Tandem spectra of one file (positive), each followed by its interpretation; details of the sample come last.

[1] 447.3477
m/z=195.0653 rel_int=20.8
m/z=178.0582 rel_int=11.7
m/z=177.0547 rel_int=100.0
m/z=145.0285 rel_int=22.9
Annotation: The ion is C28H47O4+. Class: Cinnamic acids and derivatives. RT = 6.6 min.
Peak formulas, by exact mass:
  195.0653 = C10H11O4+
  177.0547 = C10H9O3+
  145.0285 = C9H5O2+

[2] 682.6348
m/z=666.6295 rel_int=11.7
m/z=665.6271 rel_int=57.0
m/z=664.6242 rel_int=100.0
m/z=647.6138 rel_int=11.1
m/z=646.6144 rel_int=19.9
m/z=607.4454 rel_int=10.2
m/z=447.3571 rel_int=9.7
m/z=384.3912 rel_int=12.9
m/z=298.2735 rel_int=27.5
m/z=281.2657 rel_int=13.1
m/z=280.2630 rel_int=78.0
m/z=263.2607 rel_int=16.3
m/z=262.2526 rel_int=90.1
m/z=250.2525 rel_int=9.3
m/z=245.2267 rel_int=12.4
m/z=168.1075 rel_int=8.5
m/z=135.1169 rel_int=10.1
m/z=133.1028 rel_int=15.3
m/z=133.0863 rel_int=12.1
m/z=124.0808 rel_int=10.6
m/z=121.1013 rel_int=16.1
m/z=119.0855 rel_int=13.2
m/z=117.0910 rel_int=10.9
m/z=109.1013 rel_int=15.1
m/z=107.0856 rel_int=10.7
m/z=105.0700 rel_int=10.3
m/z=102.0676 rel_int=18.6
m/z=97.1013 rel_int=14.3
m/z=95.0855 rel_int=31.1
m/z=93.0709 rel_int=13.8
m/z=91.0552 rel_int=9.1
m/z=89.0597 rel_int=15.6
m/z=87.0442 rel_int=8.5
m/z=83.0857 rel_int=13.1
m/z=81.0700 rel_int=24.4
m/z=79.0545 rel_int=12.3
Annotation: The ion is C42H84NO5+. RT = 5.7 min.
Peak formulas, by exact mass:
  664.6242 = C42H82NO4+ (H2O lost)
  646.6144 = C42H80NO3+ (2 H2O lost)
  298.2735 = C18H36NO2+
  280.2630 = C18H34NO+
  262.2526 = C18H32N+
  250.2525 = C17H32N+
  245.2267 = C18H29+
  135.1169 = C10H15+
  121.1013 = C9H13+
  119.0855 = C9H11+
  117.0910 = C6H13O2+
  109.1013 = C8H13+
  107.0856 = C8H11+
  105.0700 = C8H9+
  97.1013 = C7H13+
  95.0855 = C7H11+
  93.0709 = C7H9+
  91.0552 = C7H7+
  87.0442 = C4H7O2+
  83.0857 = C6H11+
  81.0700 = C6H9+
  79.0545 = C6H7+

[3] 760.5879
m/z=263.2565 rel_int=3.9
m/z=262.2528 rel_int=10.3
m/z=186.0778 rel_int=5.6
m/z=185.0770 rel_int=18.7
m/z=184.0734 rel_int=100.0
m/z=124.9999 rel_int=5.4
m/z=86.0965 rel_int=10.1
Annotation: Fragments are those of a phosphatidylcholine. Mass fits PC 34:1, C42H82NO8P, as [M+H]+. RT = 6.3 min.
Peak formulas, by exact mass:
  262.2528 = C18H32N+
  184.0734 = C5H15NO4P+
  124.9999 = C2H6O4P+
  86.0965 = C5H12N+

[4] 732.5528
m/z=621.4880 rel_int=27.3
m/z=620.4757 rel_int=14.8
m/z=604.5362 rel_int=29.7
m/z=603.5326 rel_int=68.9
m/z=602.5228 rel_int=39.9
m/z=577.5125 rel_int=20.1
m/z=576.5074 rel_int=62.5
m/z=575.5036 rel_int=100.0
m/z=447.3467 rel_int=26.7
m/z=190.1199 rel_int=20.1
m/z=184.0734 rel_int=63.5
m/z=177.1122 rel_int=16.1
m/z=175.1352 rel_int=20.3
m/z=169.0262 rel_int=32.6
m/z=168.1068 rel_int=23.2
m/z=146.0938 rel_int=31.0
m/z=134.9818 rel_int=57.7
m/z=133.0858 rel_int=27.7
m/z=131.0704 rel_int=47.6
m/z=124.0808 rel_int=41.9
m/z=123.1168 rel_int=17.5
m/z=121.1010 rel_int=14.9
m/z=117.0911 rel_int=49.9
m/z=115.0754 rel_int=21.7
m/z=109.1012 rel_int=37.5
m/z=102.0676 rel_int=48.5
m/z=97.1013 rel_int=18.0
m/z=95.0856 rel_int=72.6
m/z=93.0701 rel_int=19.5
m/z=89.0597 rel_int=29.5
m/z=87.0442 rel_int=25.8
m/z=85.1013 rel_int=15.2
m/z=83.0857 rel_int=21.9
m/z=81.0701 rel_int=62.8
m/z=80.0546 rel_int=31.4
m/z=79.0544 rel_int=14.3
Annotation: Ion formula probably C40H79NO8P+. Class: Glycerophospholipids. RT = 6.0 min.
Peak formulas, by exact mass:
  603.5326 = C39H71O4+
  575.5036 = C37H67O4+
  184.0734 = C5H15NO4P+
  175.1352 = C12H17N+•
  169.0262 = C4H10O5P+
  131.0704 = C6H11O3+
  123.1168 = C9H15+
  121.1010 = C9H13+
  117.0911 = C6H13O2+
  115.0754 = C6H11O2+
  109.1012 = C8H13+
  97.1013 = C7H13+
  95.0856 = C7H11+
  93.0701 = C7H9+
  87.0442 = C4H7O2+
  85.1013 = C6H13+
  83.0857 = C6H11+
  81.0701 = C6H9+
  79.0544 = C6H7+

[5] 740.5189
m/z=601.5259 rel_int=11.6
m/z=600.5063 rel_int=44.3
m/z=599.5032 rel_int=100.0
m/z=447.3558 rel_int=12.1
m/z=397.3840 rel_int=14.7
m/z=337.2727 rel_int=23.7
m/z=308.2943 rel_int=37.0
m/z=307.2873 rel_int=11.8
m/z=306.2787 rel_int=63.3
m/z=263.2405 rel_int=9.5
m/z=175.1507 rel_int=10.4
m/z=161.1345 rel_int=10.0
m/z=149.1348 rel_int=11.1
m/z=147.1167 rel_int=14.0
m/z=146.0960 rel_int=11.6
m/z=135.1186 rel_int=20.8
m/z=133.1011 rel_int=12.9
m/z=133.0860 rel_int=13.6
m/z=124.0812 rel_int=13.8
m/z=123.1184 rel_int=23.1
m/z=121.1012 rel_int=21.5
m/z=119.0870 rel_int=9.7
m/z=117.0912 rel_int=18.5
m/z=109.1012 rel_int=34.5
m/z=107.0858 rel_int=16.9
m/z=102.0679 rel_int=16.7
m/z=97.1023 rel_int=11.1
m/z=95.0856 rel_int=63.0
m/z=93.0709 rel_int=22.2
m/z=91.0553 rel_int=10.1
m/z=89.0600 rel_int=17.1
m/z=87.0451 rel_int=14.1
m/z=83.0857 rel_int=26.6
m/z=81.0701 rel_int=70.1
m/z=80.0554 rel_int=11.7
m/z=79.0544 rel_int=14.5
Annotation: Ion C41H75NO8P+, likely [M+H]+ of C41H74NO8P; structure open. Class: Glycerophospholipids. RT = 6.3 min.
Peak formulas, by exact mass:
  599.5032 = C39H67O4+
  397.3840 = C29H49+
  337.2727 = C21H37O3+
  308.2943 = C20H38NO+
  306.2787 = C20H36NO+
  147.1167 = C11H15+
  146.0960 = C10H12N+
  133.1011 = C10H13+
  121.1012 = C9H13+
  117.0912 = C6H13O2+
  109.1012 = C8H13+
  107.0858 = C8H11+
  95.0856 = C7H11+
  93.0709 = C7H9+
  91.0553 = C7H7+
  87.0451 = C4H7O2+
  83.0857 = C6H11+
  81.0701 = C6H9+
  79.0544 = C6H7+

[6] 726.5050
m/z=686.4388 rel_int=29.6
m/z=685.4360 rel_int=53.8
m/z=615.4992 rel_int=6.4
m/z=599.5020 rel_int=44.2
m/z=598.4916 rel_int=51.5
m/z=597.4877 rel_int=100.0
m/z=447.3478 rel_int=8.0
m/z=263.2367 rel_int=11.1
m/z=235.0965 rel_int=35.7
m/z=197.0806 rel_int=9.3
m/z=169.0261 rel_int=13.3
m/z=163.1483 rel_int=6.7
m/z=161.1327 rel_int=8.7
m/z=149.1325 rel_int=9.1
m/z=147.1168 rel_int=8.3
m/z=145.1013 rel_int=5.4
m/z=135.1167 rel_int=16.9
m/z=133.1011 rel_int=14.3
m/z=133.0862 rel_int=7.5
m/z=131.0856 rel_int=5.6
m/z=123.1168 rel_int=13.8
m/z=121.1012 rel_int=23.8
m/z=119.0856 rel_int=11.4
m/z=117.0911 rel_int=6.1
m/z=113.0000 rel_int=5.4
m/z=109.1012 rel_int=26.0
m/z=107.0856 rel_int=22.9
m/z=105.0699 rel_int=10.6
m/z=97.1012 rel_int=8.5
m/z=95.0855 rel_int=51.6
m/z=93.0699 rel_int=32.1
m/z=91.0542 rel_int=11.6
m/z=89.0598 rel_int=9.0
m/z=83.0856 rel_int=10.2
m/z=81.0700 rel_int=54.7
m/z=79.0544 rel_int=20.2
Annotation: The ion is C38H74NNaO8P+. Another ion of the same compound would help confirm this. RT = 6.0 min.
Peak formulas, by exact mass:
  599.5020 = C37H68NaO4+
  598.4916 = C33H70NNaO4P+
  447.3478 = C28H47O4+
  263.2367 = C18H31O+
  235.0965 = C13H15O4+
  197.0806 = C10H13O4+
  163.1483 = C12H19+
  161.1327 = C12H17+
  149.1325 = C11H17+
  147.1168 = C11H15+
  145.1013 = C11H13+
  135.1167 = C10H15+
  133.1011 = C10H13+
  131.0856 = C10H11+
  123.1168 = C9H15+
  121.1012 = C9H13+
  119.0856 = C9H11+
  117.0911 = C6H13O2+
  109.1012 = C8H13+
  107.0856 = C8H11+
  105.0699 = C8H9+
  97.1012 = C7H13+
  95.0855 = C7H11+
  93.0699 = C7H9+
  91.0542 = C7H7+
  83.0856 = C6H11+
  81.0700 = C6H9+
  79.0544 = C6H7+

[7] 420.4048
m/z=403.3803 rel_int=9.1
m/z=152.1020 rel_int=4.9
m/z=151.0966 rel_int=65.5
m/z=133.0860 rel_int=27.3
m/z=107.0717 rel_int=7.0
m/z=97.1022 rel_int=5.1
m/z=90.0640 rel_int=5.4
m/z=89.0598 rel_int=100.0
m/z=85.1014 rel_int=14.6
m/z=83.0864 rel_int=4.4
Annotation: Ion C24H54NO4+, likely [M+NH4]+ of C24H50O4; structure open. Class: Organooxygen compounds. RT = 6.3 min.
Chance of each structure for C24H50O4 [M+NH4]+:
  0.46 2-[2-(2-octadecoxyethoxy)ethoxy]ethanol, CCCCCCCCCCCCCCCCCCOCCOCCOCCO
  0.06 CC(C)CCCCCCCCCCCCCCCOCCOCCOCCO (in silico)
  0.48 something else
Peak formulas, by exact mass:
  151.0966 = C6H15O4+
  97.1022 = C7H13+
  85.1014 = C6H13+
  83.0864 = C6H11+

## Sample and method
Organism: Zea mays
MS platform: Q-Exactive
Preparation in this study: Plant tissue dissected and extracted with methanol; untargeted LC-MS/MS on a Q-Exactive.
Run details: treatment: untreated control; material: corn plant tissue; extract: methanol
Data set: Corn-Bacillus Interaction V
